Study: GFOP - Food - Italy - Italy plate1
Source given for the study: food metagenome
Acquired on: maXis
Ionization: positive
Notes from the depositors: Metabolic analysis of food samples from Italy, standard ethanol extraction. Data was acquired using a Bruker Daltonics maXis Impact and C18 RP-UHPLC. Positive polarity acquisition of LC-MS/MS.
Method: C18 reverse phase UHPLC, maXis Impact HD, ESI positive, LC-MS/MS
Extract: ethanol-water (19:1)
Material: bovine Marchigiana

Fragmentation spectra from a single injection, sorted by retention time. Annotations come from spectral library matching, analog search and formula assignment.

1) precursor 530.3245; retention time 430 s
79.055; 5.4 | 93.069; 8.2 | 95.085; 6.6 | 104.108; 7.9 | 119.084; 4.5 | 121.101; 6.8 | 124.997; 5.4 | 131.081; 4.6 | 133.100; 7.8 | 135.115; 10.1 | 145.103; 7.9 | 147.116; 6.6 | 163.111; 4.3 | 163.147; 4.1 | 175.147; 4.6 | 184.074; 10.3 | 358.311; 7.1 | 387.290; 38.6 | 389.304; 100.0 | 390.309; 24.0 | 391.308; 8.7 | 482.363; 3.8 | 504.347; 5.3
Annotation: Ion formula C27H49NO7P+; adduct and structure open. Class: Glycerophospholipids. Confidence 1.00.
Peaks:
- 389.304: C25H41O3+
- 387.290: C25H39O3+
- 358.311: C24H40NO+
- 163.147: C12H19+
- 163.111: C11H15O+
- 147.116: C11H15+
- 133.100: C10H13+
- 121.101: C9H13+
- 104.108: C5H14NO+
- 95.085: C7H11+
- 93.069: C7H9+
- 79.055: C6H7+

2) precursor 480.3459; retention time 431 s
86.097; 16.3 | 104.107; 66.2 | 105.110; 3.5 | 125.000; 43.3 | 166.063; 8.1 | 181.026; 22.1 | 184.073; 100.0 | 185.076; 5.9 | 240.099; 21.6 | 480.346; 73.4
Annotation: Ion formula C24H51NO6P+; adduct and structure open. Confidence 1.00.
Peaks:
- 480.346: precursor
- 240.099: C8H19NO5P+
- 181.026: C5H10O5P+
- 166.063: C5H13NO3P+
- 125.000: C2H6O4P+
- 104.107: C5H14NO+
- 86.097: C5H12N+

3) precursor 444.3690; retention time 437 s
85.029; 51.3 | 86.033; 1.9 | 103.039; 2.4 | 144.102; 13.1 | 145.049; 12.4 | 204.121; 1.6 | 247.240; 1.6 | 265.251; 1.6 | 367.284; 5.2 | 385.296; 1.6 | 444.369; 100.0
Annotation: [M+H]+ of CAR 18:0;O, C25H49NO5 (rule-based lipid annotation). Only the carbons, unsaturation and extra oxygens of the chain are known.
Peaks:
- 444.369: precursor
- 367.284: C22H39O4+ (C3H11NO lost)
- 145.049: C6H9O4+
- 144.102: C7H14NO2+
- 103.039: C4H7O3+
- 85.029: C4H5O2+

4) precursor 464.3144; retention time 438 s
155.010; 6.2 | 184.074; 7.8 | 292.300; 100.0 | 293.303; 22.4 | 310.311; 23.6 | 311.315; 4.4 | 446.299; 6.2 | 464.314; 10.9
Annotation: C23H46NO6P, seen as [M+H]+: LPE O-18:2.
Peaks:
- 464.314: precursor
- 310.311: C20H40NO+
- 292.300: C20H38N+
- 155.010: C3H8O5P+

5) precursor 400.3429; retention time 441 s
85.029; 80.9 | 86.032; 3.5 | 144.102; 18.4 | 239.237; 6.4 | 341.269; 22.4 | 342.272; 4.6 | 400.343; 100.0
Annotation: Ion formula C23H46NO4+; adduct and structure open. Class: Fatty Acyls. Confidence 1.00.
Peaks:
- 400.343: precursor
- 341.269: C20H37O4+ (C3H9N lost)
- 239.237: C16H31O+
- 144.102: C7H14NO2+
- 85.029: C4H5O2+

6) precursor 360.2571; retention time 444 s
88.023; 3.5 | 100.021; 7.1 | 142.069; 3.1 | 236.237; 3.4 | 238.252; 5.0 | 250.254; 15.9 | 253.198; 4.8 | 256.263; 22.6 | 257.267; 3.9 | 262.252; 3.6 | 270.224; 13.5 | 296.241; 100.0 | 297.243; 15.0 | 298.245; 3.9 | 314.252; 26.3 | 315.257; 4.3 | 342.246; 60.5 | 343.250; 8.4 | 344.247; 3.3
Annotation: Ion C19H38NO3S+, likely [M+H]+ of C19H37NO3S; structure open. Confidence 0.97.
Chance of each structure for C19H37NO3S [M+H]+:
- 16% CCCCCCCCCCCCCCC(O)C1NC(C(=O)O)CS1 (in silico)
- 84% not listed
Peaks:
- 342.246: C19H36NO2S+ (H2O lost)
- 314.252: C18H36NOS+ (CH2O2 lost)
- 296.241: C18H34NS+ (CH2O2 + H2O lost)
- 270.224: C16H32NS+ (C3H6O3 lost)
- 256.263: C16H34NO+
- 253.198: C16H29S+
- 250.254: C17H32N+
- 238.252: C16H32N+
- 100.021: C4H6NS+

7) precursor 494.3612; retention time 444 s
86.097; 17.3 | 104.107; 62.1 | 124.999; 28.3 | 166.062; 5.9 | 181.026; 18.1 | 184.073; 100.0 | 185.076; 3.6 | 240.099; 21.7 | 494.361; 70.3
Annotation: Ion C25H53NO6P+, likely [M+H]+ of C25H52NO6P; structure open. Confidence 0.99.
Peaks:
- 494.361: precursor
- 240.099: C8H19NO5P+
- 181.026: C5H10O5P+
- 124.999: C2H6O4P+
- 104.107: C5H14NO+
- 86.097: C5H12N+

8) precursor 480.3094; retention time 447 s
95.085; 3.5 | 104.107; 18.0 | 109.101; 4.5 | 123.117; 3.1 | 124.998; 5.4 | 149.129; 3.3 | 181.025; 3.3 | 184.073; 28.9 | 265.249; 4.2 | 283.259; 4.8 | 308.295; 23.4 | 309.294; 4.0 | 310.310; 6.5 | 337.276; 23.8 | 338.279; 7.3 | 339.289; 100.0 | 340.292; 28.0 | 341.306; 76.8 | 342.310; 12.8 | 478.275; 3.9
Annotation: Ion formula C23H47NO7P+; adduct and structure open. Confidence 1.00.
Peaks:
- 341.306: C21H41O3+
- 339.289: C21H39O3+
- 337.276: C21H37O3+
- 310.310: C20H40NO+
- 308.295: C20H38NO+
- 109.101: C8H13+
- 104.107: C5H14NO+
